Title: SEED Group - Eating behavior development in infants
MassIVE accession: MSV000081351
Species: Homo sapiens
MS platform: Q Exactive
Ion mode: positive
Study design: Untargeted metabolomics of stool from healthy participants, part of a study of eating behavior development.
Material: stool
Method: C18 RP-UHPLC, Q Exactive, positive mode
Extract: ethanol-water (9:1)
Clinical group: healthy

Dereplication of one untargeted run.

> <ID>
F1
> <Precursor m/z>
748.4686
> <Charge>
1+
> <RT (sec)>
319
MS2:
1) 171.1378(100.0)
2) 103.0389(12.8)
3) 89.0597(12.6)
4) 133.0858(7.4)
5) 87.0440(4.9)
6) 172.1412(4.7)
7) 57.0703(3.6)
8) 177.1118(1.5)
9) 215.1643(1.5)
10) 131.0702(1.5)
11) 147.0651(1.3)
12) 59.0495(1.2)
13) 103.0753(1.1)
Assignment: C34H70NO16+; most likely C34H66O16 as [M+NH4]+. No structure assigned. Confidence 0.99.
Ranked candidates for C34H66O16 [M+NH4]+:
CCCCCCCC(=O)OCCOCCOCCOCCOCCOCCOCCOCCOCCOCCOCCOCCOCC(=O)O (46%)
something else (54%)
Fragment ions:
171.1378 C10H19O2+
103.0389 C4H7O3+
89.0597 C4H9O2+
87.0440 C4H7O2+

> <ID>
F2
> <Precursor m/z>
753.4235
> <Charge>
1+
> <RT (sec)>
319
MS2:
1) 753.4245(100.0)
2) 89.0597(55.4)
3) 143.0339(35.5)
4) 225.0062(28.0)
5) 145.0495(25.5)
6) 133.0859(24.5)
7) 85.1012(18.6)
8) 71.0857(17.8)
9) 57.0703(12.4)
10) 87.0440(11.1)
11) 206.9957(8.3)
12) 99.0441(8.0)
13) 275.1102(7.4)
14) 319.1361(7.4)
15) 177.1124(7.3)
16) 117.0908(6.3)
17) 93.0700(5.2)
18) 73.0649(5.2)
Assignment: C34H66NaO16+; most likely C34H66O16 as [M+Na]+. No structure assigned. This ion alone may not settle the call. Confidence 0.92.
Fragment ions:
753.4245 precursor
319.1361 C12H24NaO8+
275.1102 C10H20NaO7+
177.1124 C8H17O4+
145.0495 C6H9O4+
143.0339 C6H7O4+
117.0908 C6H13O2+
99.0441 C5H7O2+
93.0700 C7H9+
89.0597 C4H9O2+
87.0440 C4H7O2+
85.1012 C6H13+
73.0649 C4H9O+
71.0857 C5H11+
57.0703 C4H9+

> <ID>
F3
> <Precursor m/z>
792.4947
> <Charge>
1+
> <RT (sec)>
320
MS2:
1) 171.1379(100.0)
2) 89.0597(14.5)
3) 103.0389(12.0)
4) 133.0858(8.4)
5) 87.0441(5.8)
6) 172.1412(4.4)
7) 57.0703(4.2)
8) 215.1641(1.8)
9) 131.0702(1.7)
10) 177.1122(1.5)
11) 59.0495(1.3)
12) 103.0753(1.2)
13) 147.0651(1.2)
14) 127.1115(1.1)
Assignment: C36H74NO17+; most likely C36H70O17 as [M+NH4]+. No structure assigned. Class: Carboxylic acids and derivatives. Confidence 0.95.
Fragment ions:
171.1379 C10H19O2+
103.0389 C4H7O3+
89.0597 C4H9O2+
87.0441 C4H7O2+
57.0703 C4H9+
